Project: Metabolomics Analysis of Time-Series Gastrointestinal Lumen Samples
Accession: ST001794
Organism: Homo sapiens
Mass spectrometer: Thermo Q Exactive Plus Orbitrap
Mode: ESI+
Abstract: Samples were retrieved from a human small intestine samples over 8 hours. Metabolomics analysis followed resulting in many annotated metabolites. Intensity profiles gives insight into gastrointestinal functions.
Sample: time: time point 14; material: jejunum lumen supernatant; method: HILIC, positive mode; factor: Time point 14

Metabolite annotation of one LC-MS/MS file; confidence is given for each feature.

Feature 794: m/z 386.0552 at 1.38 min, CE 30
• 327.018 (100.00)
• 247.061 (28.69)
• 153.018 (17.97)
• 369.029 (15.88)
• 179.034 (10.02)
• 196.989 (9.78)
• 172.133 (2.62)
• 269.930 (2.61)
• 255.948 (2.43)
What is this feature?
No annotation.

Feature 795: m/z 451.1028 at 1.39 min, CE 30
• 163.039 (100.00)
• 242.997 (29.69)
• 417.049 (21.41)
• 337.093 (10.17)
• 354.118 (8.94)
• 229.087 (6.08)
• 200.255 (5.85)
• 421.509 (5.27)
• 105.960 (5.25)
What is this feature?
The ion is C16H23N2O11S+. Another ion of the same compound would help confirm this. Estimated probability 0.93.
Peak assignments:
105.960 CNO3S+
163.039 C9H7O3+
229.087 C14H13O3+
242.997 C9H7O6S+

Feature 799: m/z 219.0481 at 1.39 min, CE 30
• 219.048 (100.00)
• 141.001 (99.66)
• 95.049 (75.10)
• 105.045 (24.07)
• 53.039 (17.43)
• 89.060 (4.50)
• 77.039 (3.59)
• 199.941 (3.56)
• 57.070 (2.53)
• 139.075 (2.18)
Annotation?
Likely formula C12H10O2S ([M+H]+, ion C12H11O2S+). Class: Benzene and substituted derivatives. Estimated probability 1.00.
Candidates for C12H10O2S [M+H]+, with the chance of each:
Diphenylsulfone, O=S(=O)(c1ccccc1)c1ccccc1 (0.45)
none of these (0.55)
Peak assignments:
53.039 C4H5+
95.049 C6H7O+
141.001 C6H5O2S+ (loss of C6H6)
219.048 C12H11O2S+ (precursor)

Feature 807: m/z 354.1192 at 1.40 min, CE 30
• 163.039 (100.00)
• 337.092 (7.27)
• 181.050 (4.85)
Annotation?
Likely formula C16H16O8 ([M+NH4]+, ion C16H20NO8+). Class: Cinnamic acids and derivatives. Estimated probability 0.97.
Peak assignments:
163.039 C9H7O3+
181.050 C9H9O4+
337.092 C16H17O8+ (loss of NH3)

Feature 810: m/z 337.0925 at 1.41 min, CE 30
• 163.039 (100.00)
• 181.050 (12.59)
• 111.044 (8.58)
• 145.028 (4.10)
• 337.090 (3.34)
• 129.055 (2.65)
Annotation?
The ion is C16H17O8+. Estimated probability 1.00.
Peak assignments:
111.044 C6H7O2+
145.028 C9H5O2+
163.039 C9H7O3+
181.050 C9H9O4+
337.090 C16H17O8+ (precursor)

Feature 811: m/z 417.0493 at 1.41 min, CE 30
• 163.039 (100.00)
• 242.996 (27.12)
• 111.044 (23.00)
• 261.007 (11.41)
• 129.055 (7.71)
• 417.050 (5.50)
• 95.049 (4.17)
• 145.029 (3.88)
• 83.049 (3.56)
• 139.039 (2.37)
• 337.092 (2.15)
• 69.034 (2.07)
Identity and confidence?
The ion is C16H17O11S+. Estimated probability 0.97.
Peak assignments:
95.049 C6H7O+
111.044 C6H7O2+
129.055 C6H9O3+
163.039 C9H7O3+
242.996 C9H7O6S+
261.007 C9H9O7S+
417.050 C16H17O11S+ (precursor)

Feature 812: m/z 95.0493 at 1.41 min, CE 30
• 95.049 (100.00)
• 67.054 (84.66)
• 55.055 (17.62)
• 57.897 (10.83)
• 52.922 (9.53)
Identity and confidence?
The ion is C6H7O+. Estimated probability 0.98.
Peak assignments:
67.054 C5H7+ (loss of CO)
95.049 C6H7O+ (precursor)

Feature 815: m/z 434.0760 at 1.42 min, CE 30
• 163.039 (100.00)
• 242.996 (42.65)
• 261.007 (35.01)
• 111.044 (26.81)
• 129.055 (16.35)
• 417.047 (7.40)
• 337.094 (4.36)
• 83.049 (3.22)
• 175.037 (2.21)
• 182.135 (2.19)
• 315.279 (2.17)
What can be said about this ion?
Likely formula C16H16O11S ([M+NH4]+, ion C16H20NO11S+). Class: Cinnamic acids and derivatives. Estimated probability 0.92.
Peak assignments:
111.044 C6H7O2+
129.055 C6H9O3+
163.039 C9H7O3+
242.996 C9H7O6S+
261.007 C9H9O7S+
337.094 C16H17O8+ (loss of H3NO3S)

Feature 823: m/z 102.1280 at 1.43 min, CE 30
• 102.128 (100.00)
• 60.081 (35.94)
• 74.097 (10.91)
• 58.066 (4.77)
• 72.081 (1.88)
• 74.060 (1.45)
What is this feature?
The ion is C6H16N+. Class: Organonitrogen compounds. Estimated probability 1.00.
Peak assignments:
58.066 C3H8N+ (loss of C3H8)
60.081 C3H10N+ (loss of C3H6)
72.081 C4H10N+ (loss of C2H6)
74.097 C4H12N+ (loss of C2H4)
102.128 C6H16N+ (precursor)

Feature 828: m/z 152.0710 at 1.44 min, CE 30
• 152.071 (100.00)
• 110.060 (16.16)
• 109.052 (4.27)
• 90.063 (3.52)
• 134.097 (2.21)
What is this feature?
The ion is C8H10NO2+. May be an in-source fragment. Estimated probability 1.00.
Peak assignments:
109.052 C6H7NO+•
110.060 C6H8NO+ (loss of C2H2O)
152.071 C8H10NO2+ (precursor)

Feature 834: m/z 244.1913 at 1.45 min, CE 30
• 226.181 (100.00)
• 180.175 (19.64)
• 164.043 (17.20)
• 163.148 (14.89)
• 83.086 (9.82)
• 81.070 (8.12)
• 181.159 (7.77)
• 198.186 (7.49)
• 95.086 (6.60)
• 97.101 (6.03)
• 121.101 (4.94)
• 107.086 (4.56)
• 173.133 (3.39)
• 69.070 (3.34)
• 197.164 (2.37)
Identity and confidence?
Likely formula C13H25NO3 ([M+H]+, ion C13H26NO3+). Class: Fatty Acyls. Estimated probability 0.97.
Candidates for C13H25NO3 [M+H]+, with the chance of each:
13-amino-13-oxotridecanoic acid, NC(=O)CCCCCCCCCCCC(=O)O (in silico) (0.21)
none of these (0.79)
Peak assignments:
81.070 C6H9+
83.086 C6H11+
95.086 C7H11+
97.101 C7H13+
107.086 C8H11+
121.101 C9H13+
163.148 C12H19+ (loss of CH7NO3)
180.175 C12H22N+ (loss of CH2O2 + H2O)
181.159 C12H21O+ (loss of CH5NO2)
198.186 C12H24NO+ (loss of CH2O2)
226.181 C13H24NO2+ (loss of H2O)

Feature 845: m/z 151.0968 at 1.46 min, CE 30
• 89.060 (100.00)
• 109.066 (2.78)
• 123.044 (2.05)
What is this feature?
Likely formula C6H14O4 ([M+H]+, ion C6H15O4+). Estimated probability 0.93.
Candidates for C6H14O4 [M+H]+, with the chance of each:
Triethylene glycol, OCCOCCOCCO (0.46)
none of these (0.54)
Peak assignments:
89.060 C4H9O2+ (loss of C2H6O2)

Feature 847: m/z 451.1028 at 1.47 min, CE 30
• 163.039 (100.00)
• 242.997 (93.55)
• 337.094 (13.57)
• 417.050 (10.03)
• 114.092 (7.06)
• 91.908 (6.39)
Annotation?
The ion is C16H23N2O11S+. Another ion of the same compound would help confirm this. Estimated probability 0.93.
Peak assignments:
114.092 C6H12NO+
163.039 C9H7O3+
242.997 C9H7O6S+

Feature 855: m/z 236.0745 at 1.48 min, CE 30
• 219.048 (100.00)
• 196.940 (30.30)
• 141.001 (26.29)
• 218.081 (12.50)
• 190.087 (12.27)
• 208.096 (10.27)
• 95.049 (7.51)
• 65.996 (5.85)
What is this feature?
Diphenylsulfone, O=S(=O)(c1ccccc1)c1ccccc1; C12H10O2S, [M+NH4]+. No standard was run. Class: Benzene and substituted derivatives. Estimated probability 0.91.
Candidates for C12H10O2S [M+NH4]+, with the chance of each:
Diphenylsulfone, O=S(=O)(c1ccccc1)c1ccccc1 (0.91)
none of these (0.09)
Peak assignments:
95.049 C6H7O+
141.001 C6H5O2S+ from *S(=O)(=O)c1ccccc1
190.087 C11H12NO2+ (loss of CH2S)
219.048 C12H11O2S+ (loss of NH3)

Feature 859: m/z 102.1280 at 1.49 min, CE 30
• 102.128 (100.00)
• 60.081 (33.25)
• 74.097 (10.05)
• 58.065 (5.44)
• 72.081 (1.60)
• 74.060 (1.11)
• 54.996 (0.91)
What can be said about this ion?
The ion is C6H16N+. Class: Organonitrogen compounds. Estimated probability 1.00.
Peak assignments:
58.065 C3H8N+ (loss of C3H8)
60.081 C3H10N+ (loss of C3H6)
72.081 C4H10N+ (loss of C2H6)
74.097 C4H12N+ (loss of C2H4)
102.128 C6H16N+ (precursor)

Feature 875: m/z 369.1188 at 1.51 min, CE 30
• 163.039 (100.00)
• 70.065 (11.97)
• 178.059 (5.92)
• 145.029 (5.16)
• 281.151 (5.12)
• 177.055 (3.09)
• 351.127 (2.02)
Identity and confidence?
Not annotated.

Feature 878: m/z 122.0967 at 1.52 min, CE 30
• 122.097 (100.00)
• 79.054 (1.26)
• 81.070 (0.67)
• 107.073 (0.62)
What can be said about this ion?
The ion is C8H12N+. Estimated probability 1.00.
Peak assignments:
79.054 C6H7+ (loss of C2H5N)
81.070 C6H9+ (loss of C2H3N)
107.073 C7H9N+•
122.097 C8H12N+ (precursor)

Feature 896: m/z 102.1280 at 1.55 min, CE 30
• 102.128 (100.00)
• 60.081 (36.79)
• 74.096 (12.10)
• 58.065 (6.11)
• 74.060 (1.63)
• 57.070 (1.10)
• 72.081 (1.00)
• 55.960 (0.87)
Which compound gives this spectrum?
The ion is C6H16N+. Class: Organonitrogen compounds. Estimated probability 1.00.
Peak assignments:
58.065 C3H8N+ (loss of C3H8)
60.081 C3H10N+ (loss of C3H6)
74.096 C4H12N+ (loss of C2H4)
102.128 C6H16N+ (precursor)

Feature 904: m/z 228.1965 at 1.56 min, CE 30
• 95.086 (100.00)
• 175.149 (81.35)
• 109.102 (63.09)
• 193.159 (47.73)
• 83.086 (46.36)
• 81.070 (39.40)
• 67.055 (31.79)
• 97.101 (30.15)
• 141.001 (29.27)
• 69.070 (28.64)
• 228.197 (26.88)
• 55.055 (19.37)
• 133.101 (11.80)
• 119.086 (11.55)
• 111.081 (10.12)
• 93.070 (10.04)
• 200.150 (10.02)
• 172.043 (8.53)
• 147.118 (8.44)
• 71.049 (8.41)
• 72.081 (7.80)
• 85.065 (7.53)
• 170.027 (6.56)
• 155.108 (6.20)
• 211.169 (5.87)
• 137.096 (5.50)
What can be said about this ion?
The ion is C13H26NO2+. Estimated probability 1.00.
Peak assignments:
55.055 C4H7+
67.055 C5H7+
69.070 C5H9+
71.049 C4H7O+
72.081 C4H10N+
81.070 C6H9+
83.086 C6H11+
85.065 C5H9O+
93.070 C7H9+
95.086 C7H11+
97.101 C7H13+
109.102 C8H13+
111.081 C7H11O+
119.086 C9H11+
133.101 C10H13+ (loss of C3H13NO2)
147.118 C11H15+ (loss of C2H11NO2)
155.108 C9H15O2+ (loss of C4H11N)
175.149 C13H19+ (loss of 2 H2O + NH3)
193.159 C13H21O+ (loss of H2O + NH3)
211.169 C13H23O2+ (loss of NH3)
228.197 C13H26NO2+ (precursor)

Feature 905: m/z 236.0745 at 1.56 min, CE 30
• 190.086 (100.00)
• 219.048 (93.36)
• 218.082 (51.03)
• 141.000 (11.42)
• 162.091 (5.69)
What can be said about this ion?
The ion is C12H14NO2S+. Estimated probability 0.97.
Candidates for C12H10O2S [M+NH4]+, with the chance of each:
Diphenylsulfone, O=S(=O)(c1ccccc1)c1ccccc1 (0.30)
none of these (0.70)
Peak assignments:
141.000 C6H5O2S+ (loss of C6H9N)
162.091 C10H12NO+ (loss of C2H2OS)
190.086 C11H12NO2+ (loss of CH2S)
219.048 C12H11O2S+ (loss of NH3)

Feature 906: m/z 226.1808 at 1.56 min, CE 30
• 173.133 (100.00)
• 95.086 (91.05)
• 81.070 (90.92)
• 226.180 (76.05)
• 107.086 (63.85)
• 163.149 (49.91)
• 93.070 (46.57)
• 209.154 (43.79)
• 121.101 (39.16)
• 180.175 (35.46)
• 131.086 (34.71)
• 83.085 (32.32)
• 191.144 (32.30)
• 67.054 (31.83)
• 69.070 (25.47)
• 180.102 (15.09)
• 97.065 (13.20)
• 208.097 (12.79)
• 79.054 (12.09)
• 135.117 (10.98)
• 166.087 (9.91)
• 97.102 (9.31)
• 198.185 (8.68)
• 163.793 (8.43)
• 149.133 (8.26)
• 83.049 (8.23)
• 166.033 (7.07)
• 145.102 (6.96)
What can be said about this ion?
The ion is C13H24NO2+. Estimated probability 0.99.
Peak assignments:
67.054 C5H7+
69.070 C5H9+
79.054 C6H7+
81.070 C6H9+
83.049 C5H7O+
83.085 C6H11+
93.070 C7H9+
95.086 C7H11+
97.065 C6H9O+
97.102 C7H13+
107.086 C8H11+
121.101 C9H13+
131.086 C10H11+ (loss of C3H13NO2)
135.117 C10H15+ (loss of C3H9NO2)
145.102 C11H13+ (loss of C2H11NO2)
149.133 C11H17+ (loss of C2H7NO2)
163.149 C12H19+ (loss of CH5NO2)
173.133 C13H17+ (loss of 2 H2O + NH3)
180.175 C12H22N+ (loss of CH2O2)
191.144 C13H19O+ (loss of H2O + NH3)
198.185 C12H24NO+ (loss of CO)
209.154 C13H21O2+ (loss of NH3)
226.180 C13H24NO2+ (precursor)

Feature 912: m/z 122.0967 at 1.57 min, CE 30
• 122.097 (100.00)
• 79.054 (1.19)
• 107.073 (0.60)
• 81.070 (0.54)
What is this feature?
The ion is C8H12N+. Estimated probability 1.00.
Peak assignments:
79.054 C6H7+ (loss of C2H5N)
81.070 C6H9+ (loss of C2H3N)
107.073 C7H9N+•
122.097 C8H12N+ (precursor)
